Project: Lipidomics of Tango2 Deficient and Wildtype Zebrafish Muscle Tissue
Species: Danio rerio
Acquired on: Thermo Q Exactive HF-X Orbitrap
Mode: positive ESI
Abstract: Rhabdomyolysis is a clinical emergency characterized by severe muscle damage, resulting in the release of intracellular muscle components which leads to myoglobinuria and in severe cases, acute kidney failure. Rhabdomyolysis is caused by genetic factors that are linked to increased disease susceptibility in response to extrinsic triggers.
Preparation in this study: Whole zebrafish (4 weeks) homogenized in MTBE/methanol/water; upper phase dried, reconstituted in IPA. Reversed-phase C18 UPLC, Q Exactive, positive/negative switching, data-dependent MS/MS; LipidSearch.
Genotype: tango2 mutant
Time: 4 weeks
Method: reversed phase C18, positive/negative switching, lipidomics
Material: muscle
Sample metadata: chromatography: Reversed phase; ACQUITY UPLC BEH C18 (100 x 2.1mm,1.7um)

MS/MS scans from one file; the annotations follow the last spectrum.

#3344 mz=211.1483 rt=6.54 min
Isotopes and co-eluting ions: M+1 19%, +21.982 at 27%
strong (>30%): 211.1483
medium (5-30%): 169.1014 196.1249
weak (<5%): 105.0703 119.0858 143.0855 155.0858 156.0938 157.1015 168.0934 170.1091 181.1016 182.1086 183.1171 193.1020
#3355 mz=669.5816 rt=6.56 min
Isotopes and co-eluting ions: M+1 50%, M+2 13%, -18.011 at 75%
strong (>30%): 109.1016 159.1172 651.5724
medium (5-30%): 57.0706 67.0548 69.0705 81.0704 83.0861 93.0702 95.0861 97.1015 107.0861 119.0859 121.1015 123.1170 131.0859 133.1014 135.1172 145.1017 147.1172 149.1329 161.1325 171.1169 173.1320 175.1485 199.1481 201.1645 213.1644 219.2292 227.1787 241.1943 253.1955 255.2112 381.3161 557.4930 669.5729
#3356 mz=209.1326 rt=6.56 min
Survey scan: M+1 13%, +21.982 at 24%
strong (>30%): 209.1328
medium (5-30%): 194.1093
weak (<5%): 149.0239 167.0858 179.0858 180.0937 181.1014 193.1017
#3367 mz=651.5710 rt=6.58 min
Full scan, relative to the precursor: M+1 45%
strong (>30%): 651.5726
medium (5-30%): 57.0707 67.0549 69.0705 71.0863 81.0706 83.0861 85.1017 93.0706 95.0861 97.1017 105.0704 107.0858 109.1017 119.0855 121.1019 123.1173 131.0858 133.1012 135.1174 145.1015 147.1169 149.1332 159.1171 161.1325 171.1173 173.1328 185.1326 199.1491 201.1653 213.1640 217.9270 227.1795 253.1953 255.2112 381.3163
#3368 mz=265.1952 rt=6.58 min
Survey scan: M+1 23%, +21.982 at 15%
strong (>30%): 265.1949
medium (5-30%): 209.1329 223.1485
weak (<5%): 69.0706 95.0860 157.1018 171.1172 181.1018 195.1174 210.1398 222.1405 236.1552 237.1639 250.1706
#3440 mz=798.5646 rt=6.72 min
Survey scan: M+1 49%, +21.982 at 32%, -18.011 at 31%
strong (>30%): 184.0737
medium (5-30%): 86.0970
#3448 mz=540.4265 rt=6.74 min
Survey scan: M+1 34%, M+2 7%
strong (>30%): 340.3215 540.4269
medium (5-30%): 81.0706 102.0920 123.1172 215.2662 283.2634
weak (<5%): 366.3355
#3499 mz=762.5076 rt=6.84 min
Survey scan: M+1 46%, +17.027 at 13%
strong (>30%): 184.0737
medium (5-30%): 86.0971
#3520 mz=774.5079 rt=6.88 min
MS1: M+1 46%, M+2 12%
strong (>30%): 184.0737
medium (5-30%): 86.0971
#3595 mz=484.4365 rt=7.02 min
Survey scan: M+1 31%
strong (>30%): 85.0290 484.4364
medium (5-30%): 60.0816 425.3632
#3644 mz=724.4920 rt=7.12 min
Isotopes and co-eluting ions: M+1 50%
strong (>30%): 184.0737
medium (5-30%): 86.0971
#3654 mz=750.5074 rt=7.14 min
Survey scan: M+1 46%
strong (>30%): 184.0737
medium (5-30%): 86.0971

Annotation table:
3344 (211.1483): The ion is C16H19+. Estimated probability 1.00.
Peak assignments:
211.1483 precursor
196.1249 C15H16+•
183.1171 C14H15+ (loss of C2H4)
181.1016 C14H13+ (loss of C2H6)
170.1091 C13H14+•
169.1014 C13H13+ (loss of C3H6)
157.1015 C12H13+ (loss of C4H6)
155.0858 C12H11+ (loss of C4H8)
143.0855 C11H11+ (loss of C5H8)
119.0858 C9H11+ (loss of C7H8)
105.0703 C8H9+
3355 (669.5816): Best ion formula, uncertain: C44H77O4+.
Peak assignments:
651.5724 C44H75O3+ (loss of H2O)
381.3161 C27H41O+
255.2112 C19H27+
253.1955 C19H25+
213.1644 C16H21+
201.1645 C15H21+
199.1481 C15H19+
175.1485 C13H19+
171.1169 C13H15+
161.1325 C12H17+
159.1172 C12H15+
149.1329 C11H17+
147.1172 C11H15+
145.1017 C11H13+
135.1172 C10H15+
133.1014 C10H13+
131.0859 C10H11+
123.1170 C9H15+
121.1015 C9H13+
119.0859 C9H11+
109.1016 C8H13+
107.0861 C8H11+
97.1015 C7H13+
95.0861 C7H11+
93.0702 C7H9+
83.0861 C6H11+
81.0704 C6H9+
69.0705 C5H9+
67.0548 C5H7+
57.0706 C4H9+
3356 (209.1326): The ion is C16H17+. Estimated probability 0.99.
Peak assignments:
209.1328 precursor
194.1093 C15H14+•
193.1017 C15H13+ (loss of CH4)
181.1014 C14H13+ (loss of C2H4)
179.0858 C14H11+ (loss of C2H6)
167.0858 C13H11+ (loss of C3H6)
3367 (651.5710): Formula only (level 4): ion C44H75O3+; adduct uncertain. Possibly an in-source product of 3355.
Peak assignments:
651.5726 precursor
381.3163 C27H41O+
255.2112 C19H27+
253.1953 C19H25+
227.1795 C17H23+
213.1640 C16H21+
201.1653 C15H21+
199.1491 C15H19+
185.1326 C14H17+
173.1328 C13H17+
171.1173 C13H15+
161.1325 C12H17+
159.1171 C12H15+
149.1332 C11H17+
147.1169 C11H15+
145.1015 C11H13+
135.1174 C10H15+
133.1012 C10H13+
131.0858 C10H11+
123.1173 C9H15+
121.1019 C9H13+
119.0855 C9H11+
109.1017 C8H13+
107.0858 C8H11+
105.0704 C8H9+
97.1017 C7H13+
95.0861 C7H11+
93.0706 C7H9+
85.1017 C6H13+
83.0861 C6H11+
81.0706 C6H9+
71.0863 C5H11+
69.0705 C5H9+
67.0549 C5H7+
57.0707 C4H9+
3368 (265.1952): The ion is C20H25+.
Peak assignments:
265.1949 precursor
237.1639 C18H21+ (loss of C2H4)
223.1485 C17H19+ (loss of C3H6)
209.1329 C16H17+ (loss of C4H8)
195.1174 C15H15+ (loss of C5H10)
181.1018 C14H13+ (loss of C6H12)
171.1172 C13H15+ (loss of C7H10)
157.1018 C12H13+
95.0860 C7H11+
69.0706 C5H9+
3440 (798.5646): Lipid PC 36:4;O (C44H80NO9P, [M+H]+); chains and positions are not fixed.
Peak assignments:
184.0737 C5H15NO4P+
86.0970 C5H12N+
3448 (540.4265): The ion is C31H58NO6+.
Peak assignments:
540.4269 precursor
340.3215 C21H42NO2+
283.2634 C18H35O2+
123.1172 C9H15+
102.0920 C5H12NO+
81.0706 C6H9+
3499 (762.5076): The ion is C43H73NO8P+. Likely class: Glycerophospholipids. Estimated probability 0.97.
Peak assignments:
184.0737 C5H15NO4P+
86.0971 C5H12N+
3520 (774.5079): Likely formula C44H72NO8P ([M+H]+, ion C44H73NO8P+). Likely class: Glycerophospholipids.
Peak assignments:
184.0737 C5H15NO4P+
86.0971 C5H12N+
3595 (484.4365): acylcarnitine; CAR 22:0; C29H57NO4; [M+H]+.
Peak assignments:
484.4364 precursor
425.3632 C26H49O4+ (loss of C3H9N)
85.0290 C4H5O2+
60.0816 C3H10N+
3644 (724.4920): Likely formula C40H70NO8P ([M+H]+, ion C40H71NO8P+). Likely class: Glycerophospholipids. Estimated probability 0.98.
Peak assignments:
184.0737 C5H15NO4P+
86.0971 C5H12N+
3654 (750.5074): Likely formula C42H72NO8P ([M+H]+, ion C42H73NO8P+). Likely class: Glycerophospholipids. Estimated probability 0.94.
Peak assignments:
184.0737 C5H15NO4P+
86.0971 C5H12N+
